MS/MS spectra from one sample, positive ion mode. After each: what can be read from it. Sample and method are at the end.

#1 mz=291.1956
strong [33-100%]:
109.1013 [C8H13+]
medium [8-33%]:
127.1118 [C8H15O+] 137.0962 [C9H13O+]
weak [0-8%]:
157.1012 [C12H13+] 291.1930 [C18H27O3+ precursor] 135.0805 [C9H11O+] 95.0857 [C7H11+] 81.0702 [C6H9+] 215.1436 173.1329 273.1853 213.1641 111.0806 109.0654
-> The ion is C18H27O3+. (p = 1.00). Retention time: 255 s.

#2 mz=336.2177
strong [33-100%]:
116.0708 [C5H10NO2+]
medium [8-33%]:
318.2072 [C19H28NO3+] 161.1328 [C12H17+] 336.2185 [C19H30NO4+ precursor] 114.0551 [C5H8NO2+] 119.0857 [C9H11+] 91.0543 [C7H7+] 109.1014 [C8H13+]
weak [0-8%]:
175.1480 [C13H19+] 203.1434 [C14H19O+] 93.0700 [C7H9+] 105.0700 [C8H9+] 79.0545 [C6H7+] 107.0857 [C8H11+]
-> C19H30NO4+; most likely C19H29NO4 as [M+H]+. No structure assigned. Class: Carboxylic acids and derivatives. (p = 0.81). Retention time: 256 s.

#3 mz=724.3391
strong [33-100%]:
155.0704 [C8H11O3+]
medium [8-33%]:
259.1182 [C12H19O6+] 241.1074 [C12H17O5+] 87.0442 [C4H7O2+] 345.1541 [C16H25O8+] 173.0809 [C8H13O4+]
weak [0-8%]:
277.1277 [C12H21O7+] 191.0912 [C8H15O5+] 431.1919 449.2032 363.1668 327.1445 105.0545
-> C32H54NO17+; most likely C32H50O17 as [M+NH4]+. No structure assigned. Class: Carboxylic acids and derivatives. (p = 1.00). Retention time: 257 s.
Ranked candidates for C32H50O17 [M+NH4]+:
CC(O)CC(=O)OC(C)CC(=O)OC(C)CC(=O)OC(C)CC(=O)OC(C)CC(=O)OC(C)CC(=O)OC(C)CC(=O)OC(C)CC(=O)O (in silico) (0.24)
something else (0.76)

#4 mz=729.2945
strong [33-100%]:
729.2940 [C32H50NaO17+ precursor] 281.0999 [C12H18NaO6+] 367.1369 [C16H24NaO8+]
medium [8-33%]:
195.0630 [C8H12NaO4+] 453.1744 299.1097 [C12H20NaO7+] 539.2086 [C24H36NaO12+] 385.1477 [C16H26NaO9+] 213.0737 [C8H14NaO5+] 471.1834 [C20H32NaO11+]
weak [0-8%]:
643.2520 625.2483 557.2192 [C24H38NaO13+] 127.0369 [C4H8NaO3+]
-> C32H50NaO17+; most likely C32H50O17 as [M+Na]+. No structure assigned. Class: Carboxylic acids and derivatives. (p = 1.00). Retention time: 258 s.
Ranked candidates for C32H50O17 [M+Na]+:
CC(O)CC(=O)OC(C)CC(=O)OC(C)CC(=O)OC(C)CC(=O)OC(C)CC(=O)OC(C)CC(=O)OC(C)CC(=O)OC(C)CC(=O)O (in silico) (0.23)
something else (0.77)

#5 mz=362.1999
strong [33-100%]:
104.0529 [C4H10NS+] 150.0585 [C5H12NO2S+] 316.1944 [C16H30NO3S+]
medium [8-33%]:
133.0318 [C5H9O2S+] 314.1964 [C16H28NO5+] 268.1908 [C15H26NO3+] 149.1326 [C11H17+] 81.0701 [C6H9+] 362.1992 [C17H32NO5S+ precursor] 95.0856 [C7H11+] 194.1540 [C12H20NO+] 167.1432 [C11H19O+]
weak [0-8%]:
212.1646 [C12H22NO2+] 93.0700 [C7H9+]
-> C17H32NO5S+; most likely C17H31NO5S as [M+H]+. No structure assigned. (p = 0.99). Retention time: 259 s.

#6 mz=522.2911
strong [33-100%]:
83.0494 [C5H7O+] 101.0598 [C5H9O2+]
medium [8-33%]:
183.1017 [C10H15O3+] 169.0861 [C9H13O3+] 201.1122 [C10H17O4+] 187.0967 [C9H15O4+]
weak [0-8%]:
87.0442 [C4H7O2+] 287.1490 [C14H23O6+] 219.1231 119.0704 301.1648
-> C24H44NO11+; most likely C24H40O11 as [M+NH4]+. No structure assigned. (p = 0.99). Retention time: 259 s.

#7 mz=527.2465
strong [33-100%]:
527.2466 [C24H40NaO11+ precursor]
medium [8-33%]:
327.1417 [C14H24NaO7+] 309.1311 [C14H22NaO6+] 323.1467 [C15H24NaO6+] 223.0943 [C10H16NaO4+] 227.0893 [C9H16NaO5+] 427.1940 [C19H32NaO9+] 209.0786 [C9H14NaO4+] 409.1836 [C19H30NaO8+] 241.1049 [C10H18NaO5+]
weak [0-8%]:
341.1577 [C15H26NaO7+] 423.1998 123.0419 [C5H8NaO2+] 141.0522 [C5H10NaO3+]
-> C24H40NaO11+; most likely C24H40O11 as [M+Na]+. No structure assigned. (p = 0.95). Retention time: 259 s.

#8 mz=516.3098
strong [33-100%]:
184.0736 [C5H15NO4P+] 104.1071 [C5H14NO+]
medium [8-33%]:
516.3074 [C26H47NO7P+ precursor] 86.0967 [C5H12N+] 498.3792 236.1499 498.2996 [C26H45NO6P+] 475.1650
weak [0-8%]:
124.9999 [C2H6O4P+] 216.9461 234.9560 425.2023 312.3831 269.1937
-> Lipid: LPC 18:4 (C26H46NO7P, [M+H]+). Retention time: 261 s.

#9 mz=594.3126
strong [33-100%]:
83.0494 [C5H7O+] 169.0862 [C9H13O3+] 101.0598 [C5H9O2+]
medium [8-33%]:
155.0703 [C8H11O3+] 87.0441 [C4H7O2+] 187.0967 [C9H15O4+] 273.1339 [C13H21O6+]
weak [0-8%]:
183.1017 [C10H15O3+] 173.0806 [C8H13O4+] 255.1219 [C13H19O5+] 373.1862 [C18H29O8+] 105.0547 [C4H9O3+] 287.1494 [C14H23O6+] 269.1391 [C14H21O5+]
-> C27H48NO13+; most likely C27H44O13 as [M+NH4]+. No structure assigned. (p = 0.99). Retention time: 261 s.

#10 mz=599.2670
strong [33-100%]:
599.2679 [C27H44NaO13+ precursor]
medium [8-33%]:
295.1155 [C13H20NaO6+] 209.0782 [C9H14NaO4+] 309.1314 [C14H22NaO6+] 395.1693 227.0888 [C9H16NaO5+] 313.1263 [C13H22NaO7+] 327.1424 [C14H24NaO7+]
weak [0-8%]:
499.2151 [C22H36NaO11+] 413.1797 195.0630 [C8H12NaO4+] 481.2053 381.1517 [C17H26NaO8+] 223.0948 [C10H16NaO4+]
-> C27H44NaO13+; most likely C27H44O13 as [M+Na]+. No structure assigned. This ion alone may not settle the call. (p = 0.92). Retention time: 262 s.

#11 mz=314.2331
strong [33-100%]:
116.0707 [C5H10NO2+] 296.2224 [C17H30NO3+] 118.0863 [C5H12NO2+]
medium [8-33%]:
314.2328 [C17H32NO4+ precursor] 250.2165 [C16H28NO+] 95.0855 [C7H11+] 268.2275 [C16H30NO2+] 86.0967 [C5H12N+] 81.0701 [C6H9+]
weak [0-8%]:
132.1020 [C6H14NO2+] 97.1012 [C7H13+] 93.0701 [C7H9+] 161.1330 [C12H17+] 109.1012 [C8H13+]
-> The ion is C17H32NO4+. (p = 1.00). Retention time: 263 s.

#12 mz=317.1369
strong [33-100%]:
317.1366 [C16H22NaO5+ precursor] 245.0791 [C12H14NaO4+]
medium [8-33%]:
109.1013 [C8H13+]
weak [0-8%]:
171.0050 93.0700 [C7H9+] 83.0856 [C6H11+] 105.0699 [C8H9+] 107.0855 [C8H11+] 137.0961 [C9H13O+] 299.2007 86.0967 150.1533 196.0696 135.0806 [C9H11O+]
-> C16H22NaO5+; most likely C16H22O5 as [M+Na]+. No structure assigned. Class: Benzene and substituted derivatives. (p = 0.93). Retention time: 263 s.

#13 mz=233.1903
strong [33-100%]:
233.1903 [C16H25O+ precursor] 215.1797 [C16H23+] 135.1169 [C10H15+]
medium [8-33%]:
149.1326 [C11H17+] 93.0700 [C7H9+] 121.1014 [C9H13+] 173.1329 [C13H17+] 107.0857 [C8H11+] 131.0856 [C10H11+] 133.1012 [C10H13+] 159.1172 [C12H15+] 147.1170 [C11H15+] 145.1014 [C11H13+] 79.0544 [C6H7+]
-> The ion is C16H25O+. (p = 1.00). Retention time: 264 s.

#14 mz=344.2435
strong [33-100%]:
86.0966 [C5H12N+] 298.2379 [C17H32NO3+]
medium [8-33%]:
132.1020 [C6H14NO2+] 149.1326 [C11H17+]
weak [0-8%]:
95.0856 [C7H11+] 194.1539 [C12H20NO+] 81.0701 [C6H9+] 280.2273 [C17H30NO2+] 167.1432 [C11H19O+] 230.1752 [C12H24NO3+] 344.2433 [C18H34NO5+ precursor] 326.2328 [C18H32NO4+] 93.0699 130.0864
-> C18H34NO5+; most likely C18H33NO5 as [M+H]+. No structure assigned. (p = 0.96). Retention time: 266 s.

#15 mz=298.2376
strong [33-100%]:
86.0966 [C5H12N+]
medium [8-33%]:
149.1327 [C11H17+] 298.2366 [C17H32NO3+ precursor] 280.1985 81.0700 [C6H9+]
weak [0-8%]:
95.0856 [C7H11+] 230.1752 [C12H24NO3+] 93.0697 [C7H9+] 107.0857 [C8H11+] 194.1536 [C12H20NO+] 83.0856 [C6H11+] 280.2296 234.1936 167.1429 [C11H19O+]
-> The ion is C17H32NO3+. (p = 1.00) Co-elutes with scan 14, which gives this ion as a fragment: possibly formed in the source. Retention time: 267 s.

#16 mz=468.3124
strong [33-100%]:
184.0735 [C5H15NO4P+] 104.1070 [C5H14NO+]
medium [8-33%]:
236.1494 86.0966 [C5H12N+] 313.2931 450.2997 [C22H45NO6P+] 144.1020 [C7H14NO2+] 100.1120 [C6H14N+]
weak [0-8%]:
125.0001 [C2H6O4P+] 93.0701 [C7H9+] 285.2439 [C17H33O3+] 81.0702 79.0546 312.2935
-> The ion is C22H47NO7P+. Class: Glycerophospholipids. (p = 1.00). Retention time: 267 s.

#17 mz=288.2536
strong [33-100%]:
106.0863 [C4H12NO2+] 88.0758 [C4H10NO+]
medium [8-33%]:
227.2007 [C14H27O2+] 288.2539 [C16H34NO3+ precursor] 270.1858
weak [0-8%]:
270.2428 [C16H32NO2+] 95.0856
-> Lauryl diethanolamide, CCCCCCCCCCCC(=O)N(CCO)CCO or a close isomer (C16H33NO3, [M+H]+). (p = 0.99). Retention time: 268 s.
Ranked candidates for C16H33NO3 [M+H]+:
Lauryl diethanolamide, CCCCCCCCCCCC(=O)N(CCO)CCO (0.16)
something else (0.84)

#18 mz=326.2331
strong [33-100%]:
116.0707 [C5H10NO2+] 308.2225 [C18H30NO3+]
medium [8-33%]:
234.1936 326.2330 [C18H32NO4+ precursor] 95.0856 [C7H11+] 216.1830 81.0701 [C6H9+] 114.0552 [C5H8NO2+] 109.1015 [C8H13+]
weak [0-8%]:
140.0705 [C7H10NO2+] 93.0700 [C7H9+] 121.1013 [C9H13+] 86.0967 [C5H12N+] 186.0757 [C8H12NO4+]
-> C18H32NO4+; most likely C18H31NO4 as [M+H]+. No structure assigned. (p = 0.73). Retention time: 268 s.

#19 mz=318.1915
strong [33-100%]:
83.0494 [C5H7O+] 101.0599 [C5H9O2+]
medium [8-33%]:
183.1018 [C10H15O3+] 201.1122 [C10H17O4+]
weak [0-8%]:
301.1645 [C15H25O6+] 318.1870 283.1537
-> The ion is C15H28NO6+. (p = 1.00). Retention time: 268 s.

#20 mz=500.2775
strong [33-100%]:
359.2587 [C23H35O3+] 311.2583 [C19H35O3+]
medium [8-33%]:
93.0700 [C7H9+] 79.0545 [C6H7+] 95.0858 [C7H11+] 81.0701 [C6H9+] 91.0543 [C7H7+] 107.0856 [C8H11+] 131.0857 [C10H11+] 328.2650 [C22H34NO+] 145.1016 [C11H13+] 121.1010 [C9H13+] 105.0701 [C8H9+] 155.0108 [C3H8O5P+]
-> LPE 20:5, C25H42NO7P, [M+H]+; lysophosphatidylethanolamine by its class-specific fragments. Retention time: 270 s.

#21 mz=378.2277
strong [33-100%]:
120.0809 [C8H10N+]
medium [8-33%]:
332.2223 [C20H30NO3+] 166.0864 [C9H12NO2+] 149.1326 [C11H17+]
weak [0-8%]:
81.0701 [C6H9+] 95.0856 [C7H11+] 378.2276 [C21H32NO5+ precursor] 314.2119 146.0602 167.1431 93.0699 194.1539 107.0856 177.1273
-> C21H32NO5+; most likely C21H31NO5 as [M+H]+. No structure assigned. Class: Carboxylic acids and derivatives. (p = 0.97). Retention time: 271 s.

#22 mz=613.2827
strong [33-100%]:
613.2835 [C28H46NaO13+ precursor]
medium [8-33%]:
309.1311 [C14H22NaO6+] 209.0787 [C9H14NaO4+] 409.1841 223.0943 [C10H16NaO4+] 227.0892 [C9H16NaO5+] 327.1415 [C14H24NaO7+] 413.1783 [C18H30NaO9+] 513.2310 323.1465 [C15H24NaO6+]
weak [0-8%]:
313.1262 [C13H22NaO7+] 295.1161 [C13H20NaO6+] 495.2206 395.1683 [C18H28NaO8+]
-> C28H46NaO13+; most likely C28H46O13 as [M+Na]+. No structure assigned. (p = 0.93). Retention time: 271 s.

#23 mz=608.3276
strong [33-100%]:
83.0494 [C5H7O+] 101.0599 [C5H9O2+]
medium [8-33%]:
169.0861 [C9H13O3+] 183.1019 [C10H15O3+] 187.0967 [C9H15O4+]
weak [0-8%]:
87.0443 [C4H7O2+] 287.1493 [C14H23O6+] 155.0705 [C8H11O3+] 201.1121 [C10H17O4+] 269.1380 [C14H21O5+] 273.1341 305.1617 205.1071 173.0819
-> C28H50NO13+; most likely C28H46O13 as [M+NH4]+. No structure assigned. Class: Carboxylic acids and derivatives. (p = 0.99). Retention time: 271 s.

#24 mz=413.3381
strong [33-100%]:
115.0867 [C5H11N2O+]
medium [8-33%]:
395.3276 [C23H43N2O3+] 377.3167 [C23H41N2O2+] 116.0708 [C5H10NO2+] 413.3368 [C23H45N2O4+ precursor]
weak [0-8%]:
359.3067 396.3119 133.0978 141.0660
-> C23H45N2O4+; most likely C23H44N2O4 as [M+H]+. No structure assigned. (p = 0.94). Retention time: 271 s.

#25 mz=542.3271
strong [33-100%]:
184.0735 [C5H15NO4P+] 104.1071 [C5H14NO+]
medium [8-33%]:
86.0966 [C5H12N+] 542.3250 [C28H49NO7P+ precursor] 125.0000 [C2H6O4P+]
weak [0-8%]:
524.3138 [C28H47NO6P+] 324.1501
-> [M+H]+ of LPC 20:5, C28H48NO7P (rule-based lipid annotation). The chain is known only by its carbons and double bonds. Retention time: 271 s.

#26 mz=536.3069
strong [33-100%]:
83.0494 [C5H7O+] 101.0599 [C5H9O2+]
medium [8-33%]:
183.1018 [C10H15O3+] 201.1122 [C10H17O4+]
weak [0-8%]:
301.1649 [C15H25O6+] 447.1823 219.1232 119.0704 283.1539 319.1756
-> C25H46NO11+; most likely C25H42O11 as [M+NH4]+. No structure assigned. (p = 0.94). Retention time: 271 s.

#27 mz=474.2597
strong [33-100%]:
431.2173 [C19H37NaO7P+]
medium [8-33%]:
413.2069 [C19H35NaO6P+] 474.2606 [C21H42NNaO7P+ precursor] 311.2582 [C19H35O3+] 120.9662 195.0034 [C3H9NaO6P+]
weak [0-8%]:
176.9927 351.2505 164.0090 423.1749
-> C21H42NNaO7P+; most likely C21H42NO7P as [M+Na]+. No structure assigned. Class: Glycerophospholipids. (p = 0.99). Retention time: 272 s.

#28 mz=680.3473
strong [33-100%]:
83.0493 [C5H7O+] 169.0861 [C9H13O3+] 155.0706 [C8H11O3+]
medium [8-33%]:
101.0600 [C5H9O2+] 87.0442 [C4H7O2+] 115.0868 255.1231 [C13H19O5+] 187.0971 [C9H15O4+]
weak [0-8%]:
273.1335 [C13H21O6+] 183.1016 [C10H15O3+] 259.1186 [C12H19O6+] 173.0812 [C8H13O4+] 83.0857 [C6H11+] 91.9048
-> C31H54NO15+; most likely C31H50O15 as [M+NH4]+. No structure assigned. (p = 0.97). Retention time: 273 s.

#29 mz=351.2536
strong [33-100%]:
259.2061 [C18H27O+] 351.2534 [C21H35O4+ precursor] 241.1953 [C18H25+] 161.1327 [C12H17+] 175.1483 [C13H19+] 133.1012 [C10H13+] 147.1170 [C11H15+]
medium [8-33%]:
105.0700 [C8H9+] 119.0856 [C9H11+] 121.1013 [C9H13+] 171.1169 [C13H15+] 135.1169 [C10H15+] 95.0857 [C7H11+] 149.1326 [C11H17+]
-> The ion is C21H35O4+. (p = 1.00). Retention time: 274 s.

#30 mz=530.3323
strong [33-100%]:
259.2060 [C18H27O+] 241.1953 [C18H25+] 161.1327 [C12H17+] 175.1483 [C13H19+] 119.0856 [C9H11+] 147.1168 [C11H15+] 121.1012 [C9H13+] 133.1013 [C10H13+] 105.0700 [C8H9+] 159.1171 [C12H15+] 171.1170 [C13H15+] 95.0856 [C7H11+]
medium [8-33%]:
173.1324 [C13H17+] 91.0544 [C7H7+]
-> C27H48NO9+; most likely C27H44O9 as [M+NH4]+. No structure assigned. (p = 0.97). Retention time: 275 s.

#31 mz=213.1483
strong [33-100%]:
111.0441 [C6H7O2+] 181.1224 [C11H17O2+] 163.1121 [C11H15O+]
medium [8-33%]:
135.1168 [C10H15+] 145.1014 [C11H13+] 125.0600 [C7H9O2+] 107.0856 [C8H11+] 95.0856 [C7H11+] 135.0806 [C9H11O+] 195.1385 [C12H19O2+] 93.0701 [C7H9+]
weak [0-8%]:
153.1277 [C10H17O+] 83.0495 [C5H7O+] 88.0758
-> The ion is C12H21O3+. (p = 1.00). Retention time: 276 s.

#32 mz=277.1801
strong [33-100%]:
137.0599 [C8H9O2+]
medium [8-33%]:
111.0442 [C6H7O2+] 81.0701 [C6H9+] 277.1801 [C17H25O3+ precursor]
weak [0-8%]:
231.1747 [C16H23O+] 203.1798 [C15H23+] 161.0963 [C11H13O+] 109.0649 [C7H9O+] 249.1853 [C16H25O2+] 175.1118 [C12H15O+] 135.1169 [C10H15+] 147.1168 [C11H15+] 95.0857 121.1013
-> The ion is C17H25O3+. (p = 1.00). Retention time: 279 s.

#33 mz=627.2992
strong [33-100%]:
627.2993 [C29H48NaO13+ precursor]
medium [8-33%]:
223.0944 [C10H16NaO4+] 323.1468 [C15H24NaO6+] 309.1312 [C14H22NaO6+] 327.1418 [C14H24NaO7+] 427.1944 [C19H32NaO9+] 209.0786 [C9H14NaO4+] 409.1839 [C19H30NaO8+] 527.2469 227.0892 [C9H16NaO5+] 423.2000 241.1051 [C10H18NaO5+] 509.2366
weak [0-8%]:
341.1575 [C15H26NaO7+]
-> C29H48NaO13+; most likely C29H48O13 as [M+Na]+. No structure assigned. (p = 0.93). Retention time: 281 s.

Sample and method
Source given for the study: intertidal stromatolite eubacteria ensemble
Instrument: Q Exactive
Preparation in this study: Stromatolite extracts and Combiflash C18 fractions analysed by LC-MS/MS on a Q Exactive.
Flag: 7
Setting: intertidal pool
Material: stromatolite
Title: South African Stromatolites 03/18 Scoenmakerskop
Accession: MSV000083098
